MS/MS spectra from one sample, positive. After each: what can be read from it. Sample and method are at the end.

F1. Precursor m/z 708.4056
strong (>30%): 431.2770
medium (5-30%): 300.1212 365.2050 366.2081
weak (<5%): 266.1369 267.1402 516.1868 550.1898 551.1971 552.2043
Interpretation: Unknown. Observed at 5.9 min.

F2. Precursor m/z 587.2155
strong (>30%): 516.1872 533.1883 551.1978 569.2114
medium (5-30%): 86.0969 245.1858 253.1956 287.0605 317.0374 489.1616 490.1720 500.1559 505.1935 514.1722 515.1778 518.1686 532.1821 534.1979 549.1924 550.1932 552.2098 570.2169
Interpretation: Not annotated. Observed at 5.9 min.

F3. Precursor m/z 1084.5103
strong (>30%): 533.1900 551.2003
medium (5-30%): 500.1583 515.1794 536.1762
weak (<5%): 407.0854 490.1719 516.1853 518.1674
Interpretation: Unassigned. Observed at 5.9 min.

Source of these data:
MS platform: Q Exactive
Method: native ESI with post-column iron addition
Medium: iron-supplemented medium
Run type: medium control
Extract: PPL SPE, not acidified
Study: Altermonas Iron Limiting Media Metabolomic Profling
MassIVE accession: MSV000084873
